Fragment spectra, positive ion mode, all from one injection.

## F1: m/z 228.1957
81.0705   42.2% C6H9+
83.0861   34.0% C6H11+
95.0860   100.0% C7H11+
97.1017   24.1% C7H13+
109.1015   62.8% C8H13+
119.0857   19.1% C9H11+
133.1013   22.9% C10H13+ (loss of C3H13NO2)
175.1482   72.0% C13H19+ (loss of 2 H2O + NH3)
193.1587   26.9% C13H21O+ (loss of H2O + NH3)
228.1960   15.8% C13H26NO2+ (precursor)
Annotation: The ion is C13H26NO2+. Estimated probability 1.00. tR 481 s.

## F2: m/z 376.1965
97.0653   30.5% C6H9O+
99.0445   100.0% C5H7O2+
111.0809   4.6% C7H11O+
115.0756   11.7% C6H11O2+
157.0860   19.3% C8H13O3+
Annotation: The ion is C17H30NO8+. Estimated probability 0.94. tR 484 s.

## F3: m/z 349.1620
123.0807   3.5%
195.0993   3.9% C9H16NaO3+
221.1173   2.4%
235.0940   72.7% C11H16NaO4+
273.9979   2.5%
289.1418   4.8% C15H22NaO4+ (loss of C2H4O2)
291.1560   3.0%
293.0989   2.7%
331.1511   3.0%
349.1620   100.0% C17H26NaO6+ (precursor)
Annotation: C17H26NaO6+; most likely C17H26O6 as [M+Na]+. No structure assigned. Estimated probability 0.93. tR 484 s.

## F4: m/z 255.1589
95.0860   44.1% C7H11+
97.0652   76.9% C6H9O+
99.0444   29.6% C5H7O2+
109.1015   21.4% C8H13+
123.0806   61.9%
137.0962   32.6%
181.0859   65.2% C10H13O3+ (loss of C4H10O)
199.0965   100.0% C10H15O4+ (loss of C4H8)
237.1484   21.5% C14H21O3+ (loss of H2O)
255.1590   70.9% C14H23O4+ (precursor)
Annotation: The ion is C14H23O4+. Estimated probability 0.99. tR 486 s.

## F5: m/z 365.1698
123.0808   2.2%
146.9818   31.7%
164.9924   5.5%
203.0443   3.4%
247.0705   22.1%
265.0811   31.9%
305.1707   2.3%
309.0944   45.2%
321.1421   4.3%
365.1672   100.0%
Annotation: No confident match or formula. tR 486 s.

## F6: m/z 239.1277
79.0548   14.8% C6H7+
95.0497   19.7% C6H7O+
121.1014   30.0%
123.0443   22.7% C7H7O2+
123.0806   100.0%
141.0546   51.7% C7H9O3+ (loss of C6H10O)
163.1116   14.9% C11H15O+ (loss of C2H4O3)
165.0546   67.8% C9H9O3+ (loss of C4H10O)
221.1172   39.3% C13H17O3+ (loss of H2O)
239.1275   65.7% C13H19O4+ (precursor)
Annotation: C13H19O4+; most likely C13H18O4 as [M+H]+. No structure assigned. Estimated probability 0.91. tR 488 s.

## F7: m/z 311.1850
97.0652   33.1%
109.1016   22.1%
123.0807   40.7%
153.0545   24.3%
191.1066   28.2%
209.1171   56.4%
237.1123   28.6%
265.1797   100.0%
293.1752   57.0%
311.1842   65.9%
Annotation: No annotation. tR 489 s.

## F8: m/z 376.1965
97.0653   31.2% C6H9O+
99.0446   100.0% C5H7O2+
111.0806   4.8% C7H11O+
113.0601   3.0%
115.0758   11.5% C6H11O2+
123.0805   3.3%
157.0860   19.9% C8H13O3+
Annotation: The ion is C17H30NO8+. Estimated probability 0.94. tR 489 s.

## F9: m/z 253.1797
107.0860   34.9% C8H11+
109.1015   55.8% C8H13+
121.1015   38.9%
123.0806   45.1%
137.0962   44.9%
149.1325   100.0% C11H17+
153.0910   33.9% C9H13O2+
159.1168   31.7% C12H15+ (loss of C3H10O3)
177.1274   48.8% C12H17O+ (loss of C3H8O2)
253.1802   96.9% C15H25O3+ (precursor)
Annotation: C15H25O3+; most likely C15H24O3 as [M+H]+. No structure assigned. Estimated probability 0.85. tR 490 s.

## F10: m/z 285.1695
95.0860   7.6% C7H11+
109.1015   5.4% C8H13+
121.1014   5.5%
137.0963   6.1%
165.0912   11.8% C10H13O2+
207.1381   29.8% C13H19O2+ (loss of C2H6O3)
211.0966   12.3% C11H15O4+ (loss of C4H10O)
249.1484   100.0% C15H21O3+ (loss of 2 H2O)
267.1592   45.4% C15H23O4+ (loss of H2O)
285.1686   15.7% C15H25O5+ (precursor)
Annotation: C15H25O5+; most likely C15H24O5 as [M+H]+. No structure assigned. Estimated probability 0.94. tR 490 s.
Ranked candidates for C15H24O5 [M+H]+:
  Dihydroartemisinin, CC1CCC2C(C)C(O)OC3OC4(C)CCC1C32OO4: 14%
  CC(C)(C)C1(O)CC2OCCC23COC2OCC(O)C231: 3%
  none of these: 83%

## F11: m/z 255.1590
95.0861   55.0% C7H11+
97.0653   80.7% C6H9O+
99.0445   100.0% C5H7O2+
109.1016   32.3% C8H13+
121.1015   35.2%
123.0807   77.8%
137.0962   53.1%
181.0862   30.6% C10H13O3+ (loss of C4H10O)
199.0966   40.9% C10H15O4+ (loss of C4H8)
255.1597   34.3% C14H23O4+ (precursor)
Annotation: The ion is C14H23O4+. Estimated probability 0.99. tR 492 s.

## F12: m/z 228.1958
81.0705   39.8% C6H9+
83.0862   33.7% C6H11+
95.0860   100.0% C7H11+
97.1017   27.4% C7H13+
109.1015   65.8% C8H13+
119.0857   17.8% C9H11+
133.1013   22.5% C10H13+ (loss of C3H13NO2)
147.1169   14.5% C11H15+ (loss of C2H11NO2)
175.1482   72.5% C13H19+ (loss of 2 H2O + NH3)
193.1588   29.7% C13H21O+ (loss of H2O + NH3)
Annotation: The ion is C13H26NO2+. Estimated probability 1.00. tR 493 s.

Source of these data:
MS platform: Q Exactive
This injection: method: positive mode; run type: blank
Title: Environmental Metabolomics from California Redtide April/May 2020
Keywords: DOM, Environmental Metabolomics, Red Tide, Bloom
